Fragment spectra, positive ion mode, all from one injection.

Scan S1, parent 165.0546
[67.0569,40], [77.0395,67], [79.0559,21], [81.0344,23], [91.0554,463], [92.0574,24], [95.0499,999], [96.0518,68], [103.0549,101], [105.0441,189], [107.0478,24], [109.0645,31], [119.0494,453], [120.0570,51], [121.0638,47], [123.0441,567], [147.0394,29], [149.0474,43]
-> Composition C9H9O3+; not identified further. Retention 0.4 min.
Annotated peaks: 123.0441 C7H7O2+ | 119.0494 C8H7O+ | 103.0549 C8H7+ | 95.0499 C6H7O+ | 77.0395 C6H5+

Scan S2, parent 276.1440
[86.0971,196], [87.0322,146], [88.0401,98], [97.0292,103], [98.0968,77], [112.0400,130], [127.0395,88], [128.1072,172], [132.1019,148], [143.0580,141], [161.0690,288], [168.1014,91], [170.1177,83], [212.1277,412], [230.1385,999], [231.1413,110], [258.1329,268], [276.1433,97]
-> Composition C12H22NO6+; not identified further. Likely class: Carboxylic acids and derivatives. Retention 0.4 min.
Annotated peaks: 276.1433 C12H22NO6+ (precursor) | 258.1329 C12H20NO5+ | 230.1385 C11H20NO4+ | 212.1277 C11H18NO3+ | 170.1177 C9H16NO2+ | 168.1014 C9H14NO2+ | 132.1019 C6H14NO2+ | 128.1072 C7H14NO+ | 127.0395 C6H7O3+ | 112.0400 C5H6NO2+ | 98.0968 C6H12N+ | 97.0292 C5H5O2+ | 88.0401 C3H6NO2+ | 86.0971 C5H12N+

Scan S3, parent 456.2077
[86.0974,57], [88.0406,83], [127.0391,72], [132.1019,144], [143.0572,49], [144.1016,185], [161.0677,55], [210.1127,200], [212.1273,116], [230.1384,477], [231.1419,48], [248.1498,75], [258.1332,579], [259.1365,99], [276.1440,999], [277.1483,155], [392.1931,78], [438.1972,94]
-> Likely formula C18H33NO12 ([M+H]+, ion C18H34NO12+). Retention 0.4 min.
Possible structures for C18H33NO12 [M+H]+ (probability): 23% CC(C)CC(NCC1(O)OCC(O)C(OC2OC(CO)C(O)C(O)C2O)C1O)C(=O)O | 13% CC(C)CC(NCC1(O)OC(CO)C(OC2OC(CO)C(O)C(O)C2O)C1O)C(=O)O | 64% something else
Annotated peaks: 438.1972 C18H32NO11+ | 392.1931 C17H30NO9+ | 276.1440 C12H22NO6+ | 258.1332 C12H20NO5+ | 248.1498 C11H22NO5+ | 230.1384 C11H20NO4+ | 212.1273 C11H18NO3+ | 210.1127 C11H16NO3+ | 144.1016 C7H14NO2+ | 132.1019 C6H14NO2+ | 127.0391 C6H7O3+ | 86.0974 C5H12N+

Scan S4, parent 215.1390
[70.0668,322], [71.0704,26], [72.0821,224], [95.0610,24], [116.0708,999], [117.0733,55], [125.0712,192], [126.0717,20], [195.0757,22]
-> Likely formula C10H18N2O3 ([M+H]+, ion C10H19N2O3+). Likely class: Carboxylic acids and derivatives. Retention 0.4 min.
Annotated peaks: 125.0712 C6H9N2O+ | 116.0708 C5H10NO2+

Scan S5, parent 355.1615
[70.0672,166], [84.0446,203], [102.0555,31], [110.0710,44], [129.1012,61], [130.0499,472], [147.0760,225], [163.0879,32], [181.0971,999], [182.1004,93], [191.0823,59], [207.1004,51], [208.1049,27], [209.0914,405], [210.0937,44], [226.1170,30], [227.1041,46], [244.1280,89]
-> Likely formula C15H22N4O6 ([M+H]+, ion C15H23N4O6+). Retention 0.4 min.
Possible structures (probability): 19% NC(=O)CCC(NC(=O)C1CCCN1C(=O)C1CCC(=O)N1)C(=O)O as [M+H]+ (in silico) | 9% Glu-Pro-Gln, NC(=O)CCC(NC(=O)C1CCCN1C(=O)C(N)CCC(=O)O)C(=O)O as [M+H-H2O]+ | 72% something else
Annotated peaks: 209.0914 C10H13N2O3+ | 191.0823 C10H11N2O2+ | 181.0971 C9H13N2O2+ | 147.0760 C5H11N2O3+ | 130.0499 C5H8NO3+ | 110.0710 C5H8N3+ | 84.0446 C4H6NO+

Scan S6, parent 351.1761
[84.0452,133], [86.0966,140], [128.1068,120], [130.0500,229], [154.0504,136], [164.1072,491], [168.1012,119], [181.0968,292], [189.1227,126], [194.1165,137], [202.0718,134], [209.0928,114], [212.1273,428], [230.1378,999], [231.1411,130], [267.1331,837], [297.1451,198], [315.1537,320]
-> Likely formula C14H26N2O8 ([M+H]+, ion C14H27N2O8+). Likely class: Carboxylic acids and derivatives. Retention 0.5 min.
Possible structures for C14H26N2O8 [M+H]+ (probability): 10% CC(C)CC(NCC(=O)C(O)C(O)C(O)CO)C(=O)NCC(=O)O (in silico) | 4% CCC(C)C(NCC(=O)C(O)C(O)C(O)CO)C(=O)NCC(=O)O (in silico) | 86% something else
Annotated peaks: 297.1451 C14H21N2O5+ | 267.1331 C13H19N2O4+ | 230.1378 C11H20NO4+ | 212.1273 C11H18NO3+ | 202.0718 C8H12NO5+ | 189.1227 C8H17N2O3+ | 181.0968 C9H13N2O2+ | 168.1012 C9H14NO2+ | 164.1072 C10H14NO+ | 154.0504 C7H8NO3+ | 130.0500 C5H8NO3+ | 128.1068 C7H14NO+ | 86.0966 C5H12N+ | 84.0452 C4H6NO+

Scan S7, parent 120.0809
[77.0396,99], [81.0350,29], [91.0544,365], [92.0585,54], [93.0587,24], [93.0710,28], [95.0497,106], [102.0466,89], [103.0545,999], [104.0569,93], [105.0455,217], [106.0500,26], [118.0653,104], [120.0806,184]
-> Composition C8H10N+; not identified further. Retention 0.5 min.
Annotated peaks: 120.0806 C8H10N+ (precursor) | 103.0545 C8H7+ | 91.0544 C7H7+ | 77.0396 C6H5+

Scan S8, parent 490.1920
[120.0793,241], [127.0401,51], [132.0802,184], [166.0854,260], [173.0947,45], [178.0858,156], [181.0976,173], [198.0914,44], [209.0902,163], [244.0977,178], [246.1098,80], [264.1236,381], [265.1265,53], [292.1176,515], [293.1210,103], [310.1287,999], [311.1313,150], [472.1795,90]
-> Likely formula C21H31NO12 ([M+H]+, ion C21H32NO12+). Likely class: Carboxylic acids and derivatives. Retention 0.5 min.
Possible structures for C21H31NO12 [M+H]+ (probability): 24% O=C(O)C(Cc1ccccc1)NCC1(O)OCC(O)C(OC2OC(CO)C(O)C(O)C2O)C1O | 6% O=C(O)C(Cc1ccccc1)NCC1(O)OC(CO)C(OC2OC(CO)C(O)C(O)C2O)C1O (in silico) | 70% something else
Annotated peaks: 472.1795 C21H30NO11+ | 310.1287 C15H20NO6+ | 292.1176 C15H18NO5+ | 264.1236 C14H18NO4+ | 244.0977 C14H14NO3+ | 198.0914 C13H12NO+ | 178.0858 C10H12NO2+ | 166.0854 C9H12NO2+ | 132.0802 C9H10N+

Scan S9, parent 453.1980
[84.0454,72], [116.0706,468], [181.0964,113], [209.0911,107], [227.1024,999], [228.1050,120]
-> Composition C20H29N4O8+; not identified further. Retention 0.6 min.
Annotated peaks: 227.1024 C10H15N2O4+ | 181.0964 C9H13N2O2+ | 116.0706 C5H10NO2+ | 84.0454 C4H6NO+

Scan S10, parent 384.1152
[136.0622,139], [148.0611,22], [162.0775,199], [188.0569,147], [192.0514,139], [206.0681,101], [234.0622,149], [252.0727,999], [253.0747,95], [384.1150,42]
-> Level 2: S-N6-succinyladenosine | C14H17N5O8 | [M+H]+ | O=C(O)CC(Nc1ncnc2c1ncn2C1OC(CO)C(O)C1O)C(=O)O. Belongs to Nucleosides, nucleotides, and analogues > Purine nucleosides. Retention 0.7 min.
Annotated peaks: 384.1150 C14H18N5O8+ (precursor) | 252.0727 C9H10N5O4+ (*n1cnc2c(NC(CC(=O)O)C(=O)O)ncnc21) | 234.0622 C9H8N5O3+ | 206.0681 C8H8N5O2+ | 192.0514 C7H6N5O2+ | 188.0569 C8H6N5O+ | 162.0775 C7H8N5+ | 136.0622 C5H6N5+ protonated adenine

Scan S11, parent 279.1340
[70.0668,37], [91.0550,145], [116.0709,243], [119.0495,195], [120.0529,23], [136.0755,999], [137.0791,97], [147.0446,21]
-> [M+H]+ of tyrosyl-proline (C14H18N2O4); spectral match. NC(Cc1ccc(O)cc1)C(=O)N1CCCC1C(=O)O Isomers are not excluded. Compound class: Organic acids and derivatives > Carboxylic acids and derivatives. Retention 0.7 min.
Annotated peaks: 147.0446 C9H7O2+ | 136.0755 C8H10NO+ tyrosine immonium | 119.0495 C8H7O+ | 116.0709 C5H10NO2+ (*N1CCCC1C(=O)O) | 91.0550 C7H7+ benzyl/tropylium

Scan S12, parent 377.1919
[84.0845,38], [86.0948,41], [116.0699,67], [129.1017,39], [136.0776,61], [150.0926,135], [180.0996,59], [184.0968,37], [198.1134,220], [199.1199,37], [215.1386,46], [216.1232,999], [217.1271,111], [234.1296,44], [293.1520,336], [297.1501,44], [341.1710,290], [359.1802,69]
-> Likely formula C16H28N2O8 ([M+H]+, ion C16H29N2O8+). Likely class: Carboxylic acids and derivatives. Retention 0.7 min.
Possible structures for C16H28N2O8 [M+H]+ (probability): 14% CC(C)C(NCC(=O)C(O)C(O)C(O)CO)C(=O)N1CCCC1C(=O)O (in silico) | 86% something else
Annotated peaks: 359.1802 C16H27N2O7+ | 341.1710 C16H25N2O6+ | 216.1232 C10H18NO4+ | 215.1386 C10H19N2O3+ | 198.1134 C10H16NO3+ | 116.0699 C5H10NO2+

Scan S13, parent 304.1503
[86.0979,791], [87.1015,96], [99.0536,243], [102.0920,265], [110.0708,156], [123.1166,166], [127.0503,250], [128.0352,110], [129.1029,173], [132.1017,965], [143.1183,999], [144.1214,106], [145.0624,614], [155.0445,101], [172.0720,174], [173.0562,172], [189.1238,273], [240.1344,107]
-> Likely formula C12H21N3O6 ([M+H]+, ion C12H22N3O6+). Retention 0.8 min.
Annotated peaks: 240.1344 C11H18N3O3+ | 189.1238 C8H17N2O3+ | 173.0562 C6H9N2O4+ | 172.0720 C6H10N3O3+ | 155.0445 C6H7N2O3+ | 143.1183 C7H15N2O+ | 132.1017 C6H14NO2+ | 129.1029 C6H13N2O+ | 128.0352 C5H6NO3+ | 127.0503 C5H7N2O2+ | 123.1166 C9H15+ | 110.0708 C5H8N3+ | 102.0920 C5H12NO+

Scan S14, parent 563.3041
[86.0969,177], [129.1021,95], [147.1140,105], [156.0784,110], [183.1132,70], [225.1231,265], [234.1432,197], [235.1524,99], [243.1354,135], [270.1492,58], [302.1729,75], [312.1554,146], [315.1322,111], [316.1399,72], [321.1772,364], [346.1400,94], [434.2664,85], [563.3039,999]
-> Unknown. Retention 0.8 min.

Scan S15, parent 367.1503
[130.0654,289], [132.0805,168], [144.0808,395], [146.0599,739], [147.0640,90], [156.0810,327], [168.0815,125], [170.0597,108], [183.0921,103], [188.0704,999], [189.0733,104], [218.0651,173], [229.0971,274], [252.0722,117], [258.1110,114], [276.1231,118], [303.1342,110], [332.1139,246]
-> C17H22N2O7, [M+H]+: 1-beta-D-Glucopyranosyl-L-tryptophan or an isomer (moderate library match). NC(Cc1cn(C2OC(CO)C(O)C(O)C2O)c2ccccc12)C(=O)O. Compound class: Nucleosides, nucleotides, and analogues > Nucleoside and nucleotide analogues. Retention 0.8 min.
Annotated peaks: 332.1139 C17H18NO6+ | 303.1342 C16H19N2O4+ | 276.1231 C15H18NO4+ | 258.1110 C12H18O6+• | 229.0971 C13H13N2O2+ | 218.0651 C8H12NO6+ | 188.0704 C11H10NO2+ | 183.0921 C12H11N2+ | 170.0597 C11H8NO+ | 168.0815 C12H10N+ | 156.0810 C11H10N+ | 146.0599 C9H8NO+ | 144.0808 C10H10N+ | 132.0805 C9H10N+ | 130.0654 C9H8N+

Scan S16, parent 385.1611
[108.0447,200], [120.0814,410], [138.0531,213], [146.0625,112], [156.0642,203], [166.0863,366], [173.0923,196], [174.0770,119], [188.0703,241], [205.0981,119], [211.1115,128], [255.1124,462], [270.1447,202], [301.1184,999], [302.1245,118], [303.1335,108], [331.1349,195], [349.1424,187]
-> Likely formula C17H24N2O8 ([M+H]+, ion C17H25N2O8+). Likely class: Carboxylic acids and derivatives. Retention 0.9 min.
Possible structures for C17H24N2O8 [M+H]+ (probability): 12% O=C(CNCC(=O)C(O)C(O)C(O)CO)NC(Cc1ccccc1)C(=O)O (in silico) | 5% O=C(CNC1C(O)OC(CO)C(O)C1O)NC(Cc1ccccc1)C(=O)O (in silico) | 83% something else
Annotated peaks: 303.1335 C16H19N2O4+ | 301.1184 C16H17N2O4+ | 255.1124 C15H15N2O2+ | 211.1115 C15H15O+ | 205.0981 C11H13N2O2+ | 188.0703 C11H10NO2+ | 174.0770 C7H12NO4+ | 173.0923 C7H13N2O3+ | 166.0863 C9H12NO2+ | 120.0814 C8H10N+ | 108.0447 C6H6NO+

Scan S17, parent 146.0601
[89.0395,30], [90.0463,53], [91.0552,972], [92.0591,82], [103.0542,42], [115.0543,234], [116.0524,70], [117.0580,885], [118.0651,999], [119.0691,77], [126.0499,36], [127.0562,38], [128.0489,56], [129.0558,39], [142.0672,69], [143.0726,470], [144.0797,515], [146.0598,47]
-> Composition C9H8NO+; not identified further. Likely class: Indoles and derivatives. May be an in-source fragment. Retention 0.9 min.
Annotated peaks: 146.0598 C9H8NO+ (precursor) | 128.0489 C9H6N+ | 118.0651 C8H8N+ | 117.0580 C8H7N+• | 103.0542 C8H7+ | 91.0552 C7H7+

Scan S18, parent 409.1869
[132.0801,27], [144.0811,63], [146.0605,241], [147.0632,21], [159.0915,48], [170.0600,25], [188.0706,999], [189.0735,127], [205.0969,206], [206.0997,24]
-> Composition C22H25N4O4+; not identified further. Likely class: Indoles and derivatives. Retention 0.9 min.
Possible structures for C11H12N2O2 [2M+H]+ (probability): 30% Tryptophan, NC(Cc1c[nH]c2ccccc12)C(=O)O | 70% something else
Annotated peaks: 205.0969 C11H13N2O2+ | 188.0706 C11H10NO2+ | 159.0915 C10H11N2+ | 146.0605 C9H8NO+ | 144.0811 C10H10N+

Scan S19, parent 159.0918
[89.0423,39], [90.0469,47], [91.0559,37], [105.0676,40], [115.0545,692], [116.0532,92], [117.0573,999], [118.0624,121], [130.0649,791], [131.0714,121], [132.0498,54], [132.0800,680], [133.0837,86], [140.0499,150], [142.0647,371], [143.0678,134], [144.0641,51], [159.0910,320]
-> Likely formula C10H10N2 ([M+H]+, ion C10H11N2+). Likely class: Indoles and derivatives. Retention 0.9 min.
Possible structures for C10H10N2 [M+H]+ (probability): 39% 1,2,3,4-tetrahydropyrrolo[2,3-b]indole, c1ccc2c3c([nH]c2c1)NCC3 | 10% 3-(aziridin-2-yl)-1H-indole, c1ccc2c(C3CN3)c[nH]c2c1 | 6% 2-(1H-indol-3-yl)ethanimine, N=CCc1c[nH]c2ccccc12 | 45% something else
Annotated peaks: 159.0910 C10H11N2+ (precursor) | 142.0647 C10H8N+ | 132.0800 C9H10N+ | 130.0649 C9H8N+ | 117.0573 C8H7N+• | 115.0545 C9H7+

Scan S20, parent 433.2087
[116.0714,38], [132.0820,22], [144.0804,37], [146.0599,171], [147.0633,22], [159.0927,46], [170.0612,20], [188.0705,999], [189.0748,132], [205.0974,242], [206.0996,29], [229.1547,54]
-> Likely formula C21H28N4O6 ([M+H]+, ion C21H29N4O6+). Retention 1.0 min.
Annotated peaks: 229.1547 C11H21N2O3+ | 205.0974 C11H13N2O2+ | 188.0705 C11H10NO2+ | 159.0927 C10H11N2+ | 146.0599 C9H8NO+

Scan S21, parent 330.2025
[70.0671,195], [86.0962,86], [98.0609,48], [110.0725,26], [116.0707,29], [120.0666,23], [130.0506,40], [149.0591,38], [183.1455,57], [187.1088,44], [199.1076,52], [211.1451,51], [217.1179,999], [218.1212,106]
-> Likely formula C15H27N3O5 ([M+H]+, ion C15H28N3O5+). Likely class: Carboxylic acids and derivatives. Retention 1.1 min.
Possible structures for C15H27N3O5 [M+H]+ (probability): 30% Ile-Pro-Thr, CCC(C)C(N)C(=O)N1CCCC1C(=O)NC(C(=O)O)C(C)O | 17% Leu-Pro-Thr, CC(C)CC(N)C(=O)N1CCCC1C(=O)NC(C(=O)O)C(C)O | 53% something else
Annotated peaks: 217.1179 C9H17N2O4+ | 211.1451 C11H19N2O2+ | 199.1076 C9H15N2O3+ | 187.1088 C8H15N2O3+ | 98.0609 C5H8NO+ | 86.0962 C5H12N+

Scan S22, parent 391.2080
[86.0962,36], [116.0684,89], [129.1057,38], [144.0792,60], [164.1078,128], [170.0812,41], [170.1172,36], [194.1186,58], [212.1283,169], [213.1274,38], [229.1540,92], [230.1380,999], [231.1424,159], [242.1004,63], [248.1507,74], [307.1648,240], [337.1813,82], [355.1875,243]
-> Likely formula C17H30N2O8 ([M+H]+, ion C17H31N2O8+). Likely class: Carboxylic acids and derivatives. Retention 1.2 min.
Possible structures for C17H30N2O8 [M+H]+ (probability): 17% CC(C)CC(NCC(=O)C(O)C(O)C(O)CO)C(=O)N1CCCC1C(=O)O (in silico) | 3% CCC(C)C(NCC(=O)C(O)C(O)C(O)CO)C(=O)N1CCCC1C(=O)O (in silico) | 80% something else
Annotated peaks: 355.1875 C17H27N2O6+ | 307.1648 C16H23N2O4+ | 230.1380 C11H20NO4+ | 229.1540 C11H21N2O3+ | 212.1283 C11H18NO3+ | 194.1186 C11H16NO2+ | 170.0812 C8H12NO3+ | 164.1078 C10H14NO+

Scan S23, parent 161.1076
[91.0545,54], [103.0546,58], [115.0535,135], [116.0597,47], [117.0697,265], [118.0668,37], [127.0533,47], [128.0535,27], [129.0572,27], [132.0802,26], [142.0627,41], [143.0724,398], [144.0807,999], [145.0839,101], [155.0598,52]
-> Composition C10H13N2+; not identified further. Likely class: Indoles and derivatives. Retention 1.3 min.
Annotated peaks: 144.0807 C10H10N+ | 143.0724 C10H9N+• | 117.0697 C9H9+ | 115.0535 C9H7+ | 103.0546 C8H7+ | 91.0545 C7H7+

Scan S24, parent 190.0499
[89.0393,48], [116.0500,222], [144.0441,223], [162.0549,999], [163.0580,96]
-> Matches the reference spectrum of Kynurenic acid. Formula C10H7NO3, ion [M+H]+, structure O=C(O)c1cc(=O)c2ccccc2[nH]1. Alternative with the same formula: 1-oxo-1,2-dihydroisoquinoline-3-carboxylic acid (O=C(O)c1cc2ccccc2c(=O)[nH]1). (Organoheterocyclic compounds > Quinolines and derivatives). Retention 1.3 min.
Annotated peaks: 162.0549 C9H8NO2+ | 144.0441 C9H6NO+ | 116.0500 C8H6N+ | 89.0393 C7H5+

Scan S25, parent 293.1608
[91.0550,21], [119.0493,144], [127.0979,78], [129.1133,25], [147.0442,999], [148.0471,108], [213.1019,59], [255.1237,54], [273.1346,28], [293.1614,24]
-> Likely formula C14H20N4O3 ([M+H]+, ion C14H21N4O3+). Likely class: Cinnamic acids and derivatives. Retention 1.6 min.
Possible structures for C14H20N4O3 [M+H]+ (probability): 27% N=C(N)NCC(O)CCNC(=O)C=Cc1ccc(O)cc1 | 4% NC(N)=NCCC(O)CNC(=O)C=Cc1ccc(O)cc1 | 69% something else
Annotated peaks: 293.1614 C14H21N4O3+ (precursor) | 213.1019 C13H13N2O+ | 147.0442 C9H7O2+ | 127.0979 C5H11N4+ | 119.0493 C8H7O+

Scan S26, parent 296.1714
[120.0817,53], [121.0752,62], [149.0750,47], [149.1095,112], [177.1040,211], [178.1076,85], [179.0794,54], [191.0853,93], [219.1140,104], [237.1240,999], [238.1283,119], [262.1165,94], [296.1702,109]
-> Not annotated. Retention 1.7 min.

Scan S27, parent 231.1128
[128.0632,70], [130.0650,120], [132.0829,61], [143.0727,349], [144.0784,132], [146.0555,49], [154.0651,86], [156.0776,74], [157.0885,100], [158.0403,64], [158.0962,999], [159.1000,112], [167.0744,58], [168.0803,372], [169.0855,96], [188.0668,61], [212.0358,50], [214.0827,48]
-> Putatively Tetrahydroharman-3-carboxylic acid (C13H14N2O2, [M+H]+): CC1NC(C(=O)O)Cc2c1[nH]c1ccccc21. Class: Alkaloids and derivatives / Harmala alkaloids. Retention 1.9 min.
Annotated peaks: 168.0803 C12H10N+ | 158.0962 C11H12N+ | 157.0885 C11H11N+• | 154.0651 C11H8N+ | 143.0727 C10H9N+• | 130.0650 C9H8N+ indolylmethyl (quinolinium)

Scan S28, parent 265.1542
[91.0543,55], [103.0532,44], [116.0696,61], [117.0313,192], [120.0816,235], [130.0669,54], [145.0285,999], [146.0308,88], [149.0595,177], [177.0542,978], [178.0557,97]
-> Level 3: C14H20N2O3 | [M+H]+ | Feruloylputrescine or isomer | c1c(C=CC(=O)NCCCCN)ccc(O)c1OC. Compound class: Cinnamic acids and derivatives. Retention 2.0 min.
Annotated peaks: 177.0542 C10H9O3+ | 149.0595 C9H9O2+ | 145.0285 C9H5O2+

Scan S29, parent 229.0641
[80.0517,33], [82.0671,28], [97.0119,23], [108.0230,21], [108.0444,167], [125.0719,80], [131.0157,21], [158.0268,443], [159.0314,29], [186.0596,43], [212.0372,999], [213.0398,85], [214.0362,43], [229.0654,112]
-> Likely formula C9H12N2O3S ([M+H]+, ion C9H13N2O3S+). Retention 2.0 min.
Annotated peaks: 229.0654 C9H13N2O3S+ (precursor) | 212.0372 C9H10NO3S+ | 158.0268 C6H8NO2S+ | 125.0719 C6H9N2O+ | 108.0444 C6H6NO+

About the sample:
Source given for the study: food fermentation metagenome
Acquired on: maXis
Preparation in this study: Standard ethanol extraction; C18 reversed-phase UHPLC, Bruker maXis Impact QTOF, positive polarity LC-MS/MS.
Study design: Untargeted metabolomics survey of fermented liquids, beverages and infant formulas from the Global FoodOmics project, extracted with ethanol. The runs cover many different food types with no treatment design; blanks and standard mixes are included.
Sample: material: Belgian Abbey Yeast; extract: ethanol; food category: Yeast; method: C18 RP-UHPLC, positive polarity, maXis Impact
Study: GFOP - Food - Plate18 fermentedLQ
